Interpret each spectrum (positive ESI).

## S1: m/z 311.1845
- BIG PEAKS (above 30% of base peak): 293.1733 [C17H25O4+ (loss of H2O)]; 293.1370; 275.1632 [C17H23O3+ (loss of 2 H2O)]; 257.1529 [C17H21O2+ (loss of 3 H2O)]; 247.1689 [C16H23O2+ (loss of CH2O2 + H2O)]; 247.1318 [C15H19O3+ (loss of C2H8O2)]; 233.1166 [C14H17O3+ (loss of C3H10O2)]; 229.1580 [C16H21O+ (loss of CH6O4)]; 205.1218 [C13H17O2+]; 137.0594 [C8H9O2+]; 119.0852 [C9H11+]; 109.0646 [C7H9O+]; 107.0853 [C8H11+]; 102.0629; 101.0595 [C5H9O2+]; 95.0853 [C7H11+]
- MID-SIZE PEAKS (5-30%): 311.1803; 275.1273; 229.1223 [C15H17O2+ (loss of C2H10O3)]; 187.1116; 159.1166; 149.0958 [C10H13O+]; 145.1009; 137.0959 [C9H13O+]; 135.0802 [C9H11O+]; 133.1009; 131.0853 [C10H11+]; 123.0802 [C8H11O+]; 121.1010; 109.1009 [C8H13+]; 105.0697 [C8H9+]; 99.0439 [C5H7O2+]; 97.0645 [C6H9O+]; 95.0489 [C6H7O+]; 93.0697 [C7H9+]; 81.0698 [C6H9+]
ID: Ion formula C17H27O5+; adduct and structure open. Confidence 0.98. tR 6.2 min.

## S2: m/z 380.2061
- BIG PEAKS (above 30% of base peak): 363.1797 [C20H27O6+ (loss of NH3)]; 345.1690 [C20H25O5+ (loss of H2O + NH3)]; 299.1630 [C19H23O3+ (loss of CH7NO3)]; 287.1631 [C18H23O3+ (loss of C2H7NO3)]; 139.0750 [C8H11O2+]; 107.0489 [C7H7O+]
- MID-SIZE PEAKS (5-30%): 333.1685 [C19H25O5+ (loss of CH5NO)]; 327.1583 [C20H23O4+ (loss of 2 H2O + NH3)]; 317.1737 [C19H25O4+ (loss of CH5NO2)]; 315.1580 [C19H23O4+ (loss of CH7NO2)]; 309.1479 [C20H21O3+ (loss of H9NO3)]; 297.1474 [C19H21O3+ (loss of CH9NO3)]; 281.1522 [C19H21O2+ (loss of CH9NO4)]; 271.1685 [C18H23O2+]; 257.1162; 253.1580 [C18H21O+]; 243.1010; 193.1218 [C12H17O2+]; 187.1112 [C13H15O+]; 175.1113 [C12H15O+]; 161.0958 [C11H13O+]; 153.0907 [C9H13O2+]; 147.0801 [C10H11O+]; 135.0801 [C9H11O+]; 125.0594 [C7H9O2+]; 121.0645 [C8H9O+]; 111.0438 [C6H7O2+]; 107.0853 [C8H11+]; 95.0853 [C7H11+]; 93.0697 [C7H9+]
- SMALL PEAKS (below 5%): 269.1528 [C18H21O2+]; 189.1268 [C13H17O+]; 173.0956 [C12H13O+]; 119.0854 [C9H11+]; 111.0802 [C7H11O+]; 81.0698 [C6H9+]
ID: Likely formula C20H26O6 ([M+NH4]+, ion C20H30NO6+). Likely class: Prenol lipids. Confidence 0.99. tR 6.2 min.

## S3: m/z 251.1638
- BIG PEAKS (above 30% of base peak): 251.1632 [C15H23O3+ (precursor)]; 233.1531 [C15H21O2+ (loss of H2O)]; 233.1173; 215.1427 [C15H19O+ (loss of 2 H2O)]; 205.1220 [C13H17O2+ (loss of C2H6O)]; 191.1061 [C12H15O2+ (loss of C3H8O)]; 187.1478 [C14H19+ (loss of CH2O2 + H2O)]; 175.1114 [C12H15O+ (loss of C3H8O2)]; 173.1321 [C13H17+ (loss of C2H6O3)]; 169.1220 [C10H17O2+ (loss of C5H6O)]; 159.1165; 157.1011 [C12H13+ (loss of C3H10O3)]; 151.1114 [C10H15O+]; 149.0958 [C10H13O+]; 147.1165 [C11H15+]; 145.1008; 135.0801 [C9H11O+]; 133.1008; 131.0852 [C10H11+]; 125.0958 [C8H13O+]; 123.0802 [C8H11O+]; 119.0852 [C9H11+]; 109.0646 [C7H9O+]; 107.0853 [C8H11+]; 105.0697 [C8H9+]; 99.0438 [C5H7O2+]; 95.0853 [C7H11+]; 93.0697 [C7H9+]; 85.0647 [C5H9O+]; 81.0698 [C6H9+]
- MID-SIZE PEAKS (5-30%): 193.1219 [C12H17O2+ (loss of C3H6O)]; 191.1425 [C13H19O+ (loss of C2H4O2)]; 173.0957 [C12H13O+ (loss of C3H10O2)]; 163.1114 [C11H15O+ (loss of C4H8O2)]; 121.1008; 109.1010 [C8H13+]
ID: Ion formula C15H23O3+; adduct and structure open. Confidence 1.00. tR 6.2 min.

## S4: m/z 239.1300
- BIG PEAKS (above 30% of base peak): 239.1267 [C13H19O4+ (precursor)]; 221.1523; 221.1170 [C13H17O3+ (loss of H2O)]; 203.1062 [C13H15O2+ (loss of 2 H2O)]; 193.1219 [C12H17O2+ (loss of CH2O2)]; 179.1063 [C11H15O2+ (loss of C2H4O2)]; 175.1115 [C12H15O+ (loss of CH2O2 + H2O)]; 165.0544 [C9H9O3+ (loss of C4H10O)]; 161.0958 [C11H13O+ (loss of C2H6O3)]; 147.1165 [C11H15+ (loss of C2H4O4)]; 137.0958 [C9H13O+]; 133.1008; 125.0958 [C8H13O+]; 119.0853 [C9H11+]; 107.0853 [C8H11+]; 97.0647 [C6H9O+]; 95.0854 [C7H11+]; 85.0284 [C4H5O2+]
- MID-SIZE PEAKS (5-30%): 197.1167 [C11H17O3+ (loss of C2H2O)]; 181.0855 [C10H13O3+ (loss of C3H6O)]; 163.0750 [C10H11O2+ (loss of C3H8O2)]; 161.1322 [C12H17+ (loss of CH2O4)]; 153.0908 [C9H13O2+ (loss of C4H6O2)]; 151.1115 [C10H15O+ (loss of C3H4O3)]; 139.0750 [C8H11O2+]; 135.0801 [C9H11O+]; 123.0801 [C8H11O+]; 121.1010; 121.0646 [C8H9O+]; 109.1010 [C8H13+]; 109.0646 [C7H9O+]; 105.0697 [C8H9+]; 95.0490 [C6H7O+]; 93.0697 [C7H9+]; 85.0647 [C5H9O+]; 81.0699 [C6H9+]
ID: Ion formula C13H19O4+; adduct and structure open. Confidence 0.92. tR 6.2 min.

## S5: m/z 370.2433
- BIG PEAKS (above 30% of base peak): 147.1013 [C7H15O3+]; 145.1220 [C8H17O2+]; 103.0751 [C5H11O2+]; 103.0387 [C4H7O3+]; 89.0596 [C4H9O2+]
- MID-SIZE PEAKS (5-30%): 353.2159 [C16H33O8+ (loss of NH3)]; 353.1577; 335.1848; 335.1478; 317.2107; 317.1740; 317.1373; 307.1543; 299.1633; 289.1786; 289.1429; 271.1685; 271.1327; 253.1631 [C11H25O6+]; 243.1370; 211.1473; 189.1483 [C10H21O3+]; 147.0649 [C6H11O4+]; 133.0856; 131.0701 [C6H11O3+]; 119.0852 [C9H11+]; 101.0959 [C6H13O+]; 87.0439 [C4H7O2+]
- SMALL PEAKS (below 5%): 261.1480; 251.1488 [C11H23O6+]; 191.0909 [C8H15O5+]; 177.1119 [C8H17O4+]; 133.1006; 107.0853 [C8H11+]; 95.0851 [C7H11+]; 93.0697 [C7H9+]
ID: Likely formula C16H32O8 ([M+NH4]+, ion C16H36NO8+). Confidence 0.95. tR 6.2 min.
Candidates for C16H32O8 [M+NH4]+, with the chance of each: CCCCOCCOCCOCCOCCOCCOCC(=O)O (43%); something else (57%)

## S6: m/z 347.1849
- BIG PEAKS (above 30% of base peak): 347.1849 [C20H27O5+ (precursor)]; 329.1750 [C20H25O4+ (loss of H2O)]; 283.1688 [C19H23O2+ (loss of CH2O2 + H2O)]; 115.0752 [C6H11O2+]
- MID-SIZE PEAKS (5-30%): 329.1374; 311.1637 [C20H23O3+ (loss of 2 H2O)]; 301.1795 [C19H25O3+ (loss of CH2O2)]; 293.1542; 283.1336; 199.1121 [C14H15O+]; 185.1319 [C14H17+]; 173.1319 [C13H17+]; 159.1164; 157.1006 [C12H13+]; 153.0905 [C9H13O2+]; 145.1008; 143.0851 [C11H11+]; 139.0750 [C8H11O2+]; 135.0801 [C9H11O+]; 133.1011; 131.0853 [C10H11+]; 125.0595 [C7H9O2+]; 123.0805 [C8H11O+]; 121.1008; 119.0853 [C9H11+]; 111.0437 [C6H7O2+]; 109.1010 [C8H13+]; 109.0647 [C7H9O+]; 107.0852 [C8H11+]; 105.0698 [C8H9+]; 97.0646 [C6H9O+]; 95.0854 [C7H11+]; 95.0489 [C6H7O+]; 93.0697 [C7H9+]; 91.0541 [C7H7+]; 81.0699 [C6H9+]
ID: Ion formula C20H27O5+; adduct and structure open. Confidence 1.00. tR 6.4 min.

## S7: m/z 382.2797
- BIG PEAKS (above 30% of base peak): 117.0907 [C6H13O2+]; 115.0751 [C6H11O2+]
- MID-SIZE PEAKS (5-30%): 231.1586; 175.1325 [C9H19O3+]; 173.1169 [C9H17O3+]; 97.0646 [C6H9O+]
- SMALL PEAKS (below 5%): 382.2749 [C18H40NO7+ (precursor)]; 233.1743; 131.0700
ID: Likely formula C18H36O7 ([M+NH4]+, ion C18H40NO7+). Likely class: Organooxygen compounds. Confidence 0.99. tR 6.4 min.
Candidates for C18H36O7 [M+NH4]+, with the chance of each: CC(O)COC(C)COC(C)COC(C)COC(C)COCC1CO1 (in silico) (7%); CC(O)COC(C)COCC(C)OCC(C)OCC1COC(C)(C)O1 (4%); CC(=O)COCC(C)OCC(C)OCC(C)OCC(C)OCC(C)O (in silico) (3%); something else (86%)

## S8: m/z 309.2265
- BIG PEAKS (above 30% of base peak): 89.0596 [C4H9O2+]
- MID-SIZE PEAKS (5-30%): 291.1948; 291.1584; 273.1842; 273.1480; 245.1533; 231.1374; 227.1427; 175.1113; 171.1164; 161.0959 [C11H13O+]; 159.1167; 157.1008 [C12H13+]; 147.1166 [C11H15+]; 145.1219 [C8H17O2+]; 145.1009; 135.0801 [C9H11O+]; 133.1010; 131.0852 [C10H11+]; 123.0802 [C8H11O+]; 121.1009; 119.0852 [C9H11+]; 111.0802 [C7H11O+]; 109.1011 [C8H13+]; 109.0646 [C7H9O+]; 107.0853 [C8H11+]; 105.0696 [C8H9+]; 101.0959 [C6H13O+]; 99.0440 [C5H7O2+]; 97.0647 [C6H9O+]; 95.0853 [C7H11+]; 95.0490 [C6H7O+]; 93.0697 [C7H9+]; 85.0648 [C5H9O+]; 83.0855 [C6H11+]; 81.0699 [C6H9+]
ID: Likely formula C15H32O6 ([M+H]+, ion C15H33O6+). Likely class: Organooxygen compounds. Confidence 0.95. tR 6.4 min.

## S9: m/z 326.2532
- BIG PEAKS (above 30% of base peak): 145.1220 [C8H17O2+]; 89.0596 [C4H9O2+]
- MID-SIZE PEAKS (5-30%): 309.2260 [C15H33O6+ (loss of NH3)]; 309.1680; 291.1579; 189.1481; 177.1118 [C8H17O4+]; 133.0856; 131.1064 [C7H15O2+]; 103.0752 [C5H11O2+]; 101.0959 [C6H13O+]; 83.0855 [C6H11+]
- SMALL PEAKS (below 5%): 273.1475; 251.1849; 245.1530; 147.1011; 117.0907; 87.0440
ID: Likely formula C15H32O6 ([M+NH4]+, ion C15H36NO6+). Likely class: Organooxygen compounds. Confidence 0.98. tR 6.4 min.
Candidates for C15H32O6 [M+NH4]+, with the chance of each: CCCCOCCOCCOCCOCCOCCCO (in silico) (9%); CCCCOCCOCCOCCOCCOCC(C)O (in silico) (3%); something else (88%)

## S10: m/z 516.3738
- BIG PEAKS (above 30% of base peak): 191.1273 [C9H19O4+]; 173.1169 [C9H17O3+]; 133.0856; 117.0907 [C6H13O2+]; 115.0751 [C6H11O2+]; 103.0751 [C5H11O2+]; 89.0596 [C4H9O2+]; 75.0441 [C3H7O2+]
- MID-SIZE PEAKS (5-30%): 499.3457 [C24H51O10+ (loss of NH3)]; 447.3459; 365.2528; 307.2101; 249.1689 [C12H25O5+]; 205.1427 [C10H21O4+]; 175.1327 [C9H19O3+]; 161.1169 [C8H17O3+]; 155.1066 [C9H15O2+]; 147.1013 [C7H15O3+]; 131.0700 [C6H11O3+]; 117.0542 [C5H9O3+]; 113.0594 [C6H9O2+]; 107.0852 [C8H11+]; 101.0959 [C6H13O+]; 101.0595 [C5H9O2+]; 99.0802 [C6H11O+]; 97.0646 [C6H9O+]; 95.0854 [C7H11+]; 95.0488 [C6H7O+]; 91.0389 [C3H7O3+]; 87.0439 [C4H7O2+]; 85.0648 [C5H9O+]; 81.0700 [C6H9+]
- SMALL PEAKS (below 5%): 231.1585 [C12H23O4+]; 219.1590 [C11H23O4+]; 137.0598 [C8H9O2+]; 87.0805 [C5H11O+]
ID: Likely formula C24H50O10 ([M+NH4]+, ion C24H54NO10+). Confidence 0.92. tR 6.5 min.

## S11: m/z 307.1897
- BIG PEAKS (above 30% of base peak): 183.0648 [C9H11O4+]; 139.0386 [C7H7O3+]
- MID-SIZE PEAKS (5-30%): 307.1888 [C18H27O4+ (precursor)]; 115.0751 [C6H11O2+]; 95.0490 [C6H7O+]
- SMALL PEAKS (below 5%): 171.0649; 111.0438
ID: Tentative composition C18H27O4+. Confidence 0.82. tR 6.5 min.

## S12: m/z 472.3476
- BIG PEAKS (above 30% of base peak): 175.1326 [C9H19O3+]; 147.1013 [C7H15O3+]; 117.0908 [C6H13O2+]; 103.0752 [C5H11O2+]; 89.0596 [C4H9O2+]
- MID-SIZE PEAKS (5-30%): 455.3196 [C22H47O9+ (loss of NH3)]; 447.3462; 281.1944 [C13H29O6+]; 233.1744 [C12H25O4+]; 205.1427 [C10H21O4+]; 161.1171 [C8H17O3+]; 153.0908 [C9H13O2+]; 135.0802 [C9H11O+]; 131.0702 [C6H11O3+]; 123.0803 [C8H11O+]; 115.0751 [C6H11O2+]; 109.0647 [C7H9O+]; 107.0853 [C8H11+]; 101.0596 [C5H9O2+]; 99.0804 [C6H11O+]; 95.0855 [C7H11+]; 95.0490 [C6H7O+]; 81.0699 [C6H9+]
- SMALL PEAKS (below 5%): 223.1535 [C10H23O5+]; 165.0907; 149.0962 [C10H13O+]; 133.1008; 121.0645 [C8H9O+]; 119.0853 [C9H11+]; 117.0543 [C5H9O3+]; 107.0700 [C4H11O3+]; 101.0959 [C6H13O+]; 99.0440 [C5H7O2+]; 97.0646 [C6H9O+]; 93.0698 [C7H9+]; 87.0440 [C4H7O2+]
ID: Likely formula C22H46O9 ([M+NH4]+, ion C22H50NO9+). Likely class: Organooxygen compounds. Confidence 0.97. tR 6.5 min.
Candidates for C22H46O9 [M+NH4]+, with the chance of each: OCCCOCCCOCCCOCCCOCCCOCCCOCCOCCO (in silico) (9%); CC(CO)OCC(C)OCC(C)OCC(C)OCC(C)OCC(C)OCCOCCO (in silico) (3%); something else (88%)

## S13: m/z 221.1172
- BIG PEAKS (above 30% of base peak): 203.1060 [C13H15O2+ (loss of H2O)]; 165.0542 [C9H9O3+ (loss of C4H8)]; 161.0957 [C11H13O+ (loss of C2H4O2)]; 85.0283 [C4H5O2+]
- MID-SIZE PEAKS (5-30%): 221.1166 [C13H17O3+ (precursor)]; 203.1417; 203.0711; 179.1059 [C11H15O2+ (loss of C2H2O)]; 175.1477; 175.1113 [C12H15O+ (loss of CH2O2)]; 163.1113 [C11H15O+ (loss of C2H2O2)]; 163.0749 [C10H11O2+ (loss of C3H6O)]; 161.1318; 147.1164 [C11H15+ (loss of C2H2O3)]; 145.1009; 137.0957 [C9H13O+ (loss of C4H4O2)]; 137.0595 [C8H9O2+ (loss of C5H8O)]; 135.1164 [C10H15+ (loss of C3H2O3)]; 133.1008; 119.0852 [C9H11+]; 109.1008 [C8H13+]; 107.0852 [C8H11+]; 105.0696 [C8H9+]; 95.0853 [C7H11+]; 93.0696 [C7H9+]; 83.0491 [C5H7O+]; 81.0698 [C6H9+]
- SMALL PEAKS (below 5%): 203.1789; 189.0541; 161.0599 [C10H9O2+ (loss of C3H8O)]; 159.1164; 157.1006 [C12H13+ (loss of CH2O2 + H2O)]; 147.0800 [C10H11O+ (loss of C3H6O2)]; 143.0852; 131.0851; 121.1008
ID: Ion formula C13H17O3+; adduct and structure open. Confidence 1.00. tR 6.5 min.

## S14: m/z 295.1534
- BIG PEAKS (above 30% of base peak): 295.1518 [C16H23O5+ (precursor)]; 277.1790; 277.1426 [C16H21O4+ (loss of H2O)]; 259.1686; 259.1323 [C16H19O3+ (loss of 2 H2O)]; 249.1476 [C15H21O3+ (loss of CH2O2)]; 235.1320 [C14H19O3+ (loss of C2H4O2)]; 231.1376 [C15H19O2+ (loss of CH2O2 + H2O)]; 217.1220 [C14H17O2+ (loss of C2H6O3)]; 209.1163 [C12H17O3+ (loss of C4H6O2)]; 189.1269 [C13H17O+]; 175.1112 [C12H15O+]; 171.1164 [C13H15+]; 161.0957 [C11H13O+]; 159.1165; 157.1009 [C12H13+]; 149.0958 [C10H13O+]; 147.1167 [C11H15+]; 145.1008; 135.0800 [C9H11O+]; 133.1011; 125.0957 [C8H13O+]; 123.0801 [C8H11O+]; 121.1009; 119.0851 [C9H11+]; 109.1010 [C8H13+]; 109.0645 [C7H9O+]; 107.0853 [C8H11+]; 105.0697 [C8H9+]; 99.0438 [C5H7O2+]; 97.0645 [C6H9O+]; 95.0854 [C7H11+]; 95.0489 [C6H7O+]; 93.0697 [C7H9+]; 85.0647 [C5H9O+]; 81.0698 [C6H9+]
ID: Ion formula C16H23O5+; adduct and structure open. Confidence 0.99. tR 6.6 min.

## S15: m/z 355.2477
- BIG PEAKS (above 30% of base peak): 181.1217 [C11H17O2+]; 155.1062 [C9H15O2+]; 127.1113 [C8H15O+]; 95.0489 [C6H7O+]; 91.0540 [C7H7+]
- MID-SIZE PEAKS (5-30%): 301.2147 [C20H29O2+ (loss of 3 H2O)]; 215.1426; 199.1321 [C11H19O3+]; 197.1319; 163.1112 [C11H15O+]; 153.1269 [C10H17O+]; 149.0957 [C10H13O+]; 145.1008; 137.0957 [C9H13O+]; 135.1164 [C10H15+]; 131.0851 [C10H11+]; 121.1008; 119.0852 [C9H11+]; 109.1009 [C8H13+]; 107.0852 [C8H11+]; 105.0696 [C8H9+]; 93.0696 [C7H9+]
- SMALL PEAKS (below 5%): 319.2250; 283.2043; 233.1531; 159.1164; 143.0852; 109.0645 [C7H9O+]; 95.0852 [C7H11+]; 81.0698; 79.0542
ID: Tentative composition C20H35O5+. Confidence 0.59. tR 6.6 min.

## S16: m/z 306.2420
- BIG PEAKS (above 30% of base peak): 306.2415 [C19H32NO2+ (precursor)]
- MID-SIZE PEAKS (5-30%): 271.1347; 264.2315 [C17H30NO+ (loss of C2H2O)]; 170.1172 [C9H16NO2+]; 163.1478 [C12H19+]; 123.1165 [C9H15+]; 121.1008; 109.1009 [C8H13+]; 107.0853 [C8H11+]; 102.0547 [C4H8NO2+]; 95.0853 [C7H11+]; 81.0698 [C6H9+]
- SMALL PEAKS (below 5%): 289.1446; 288.2312 [C19H30NO+ (loss of H2O)]; 288.1972; 288.1609; 262.2521 [C18H32N+ (loss of CO2)]; 246.2209 [C17H28N+ (loss of C2H4O2)]; 243.1406; 229.1429; 193.1219 [C12H17O2+]; 181.1583 [C12H21O+]; 177.1634 [C13H21+]; 161.1321 [C12H17+]; 149.1322 [C11H17+]; 147.1165 [C11H15+]; 137.1320 [C10H17+]; 135.1165 [C10H15+]; 133.1006; 119.0853 [C9H11+]; 100.0391 [C4H6NO2+]; 98.0962 [C6H12N+]; 97.1009 [C7H13+]; 93.0696 [C7H9+]; 84.0443 [C4H6NO+]; 83.0854 [C6H11+]
ID: Ion formula C19H32NO2+; adduct and structure open. Confidence 0.99. tR 6.6 min.

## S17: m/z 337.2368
- BIG PEAKS (above 30% of base peak): 319.2264 [C20H31O3+ (loss of H2O)]; 319.1894; 319.1527; 301.2152 [C20H29O2+ (loss of 2 H2O)]; 301.1787; 273.1839 [C18H25O2+ (loss of C2H8O2)]; 273.1481; 215.1427; 181.1219 [C11H17O2+]; 159.1166; 155.1064 [C9H15O2+]; 149.0959 [C10H13O+]; 145.1010; 135.0802 [C9H11O+]; 133.1010; 131.0853 [C10H11+]; 127.1114 [C8H15O+]; 125.0958 [C8H13O+]; 123.0801 [C8H11O+]; 121.1009; 119.0853 [C9H11+]; 109.1010 [C8H13+]; 109.0646 [C7H9O+]; 107.0853 [C8H11+]; 105.0697 [C8H9+]; 95.0854 [C7H11+]; 95.0489 [C6H7O+]; 93.0697 [C7H9+]; 91.0540 [C7H7+]; 85.0648 [C5H9O+]; 81.0698 [C6H9+]
- MID-SIZE PEAKS (5-30%): 173.1319 [C13H17+]; 161.0957 [C11H13O+]; 147.1165 [C11H15+]; 137.0957 [C9H13O+]; 135.1166 [C10H15+]
ID: Ion formula C20H33O4+; adduct and structure open. Confidence 1.00. tR 6.6 min.

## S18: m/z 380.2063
- BIG PEAKS (above 30% of base peak): 327.1581 [C20H23O4+ (loss of 2 H2O + NH3)]; 309.1473 [C20H21O3+ (loss of H9NO3)]; 139.0750 [C8H11O2+]; 115.0751 [C6H11O2+]
- MID-SIZE PEAKS (5-30%): 363.1787 [C20H27O6+ (loss of NH3)]; 345.1692 [C20H25O5+ (loss of H2O + NH3)]; 345.1320; 317.1738 [C19H25O4+ (loss of CH5NO2)]; 299.1626 [C19H23O3+ (loss of CH7NO3)]; 297.1472 [C19H21O3+ (loss of CH9NO3)]; 291.1363 [C20H19O2+ (loss of H11NO4)]; 281.1526 [C19H21O2+ (loss of CH9NO4)]; 269.1533 [C18H21O2+]; 239.1065; 212.1191; 189.0905 [C12H13O2+]; 184.1241; 183.1162 [C14H15+]; 171.1164 [C13H15+]; 171.0799 [C12H11O+]; 145.1008; 143.0853 [C11H11+]; 131.0852 [C10H11+]; 119.0852 [C9H11+]; 111.0802 [C7H11O+]; 111.0437 [C6H7O2+]; 105.0697 [C8H9+]; 97.0646 [C6H9O+]; 95.0852 [C7H11+]; 93.0697 [C7H9+]; 91.0540 [C7H7+]
- SMALL PEAKS (below 5%): 315.1572; 153.0906 [C9H13O2+]; 121.0645 [C8H9O+]; 107.0853 [C8H11+]; 81.0698 [C6H9+]
ID: Likely formula C20H26O6 ([M+NH4]+, ion C20H30NO6+). Confidence 0.90. tR 6.6 min.
Candidates for C20H26O6 [M+NH4]+, with the chance of each: Enmein, C=C1C(=O)C23CC1CCC2C12COC(O)C1C(C)(C)C(O)CC2OC3=O (18%); CC1CC2OC(=O)C3(C)C(=O)CCC(C)(C23)C1(O)CCC1C=COC1=O (4%); something else (78%)
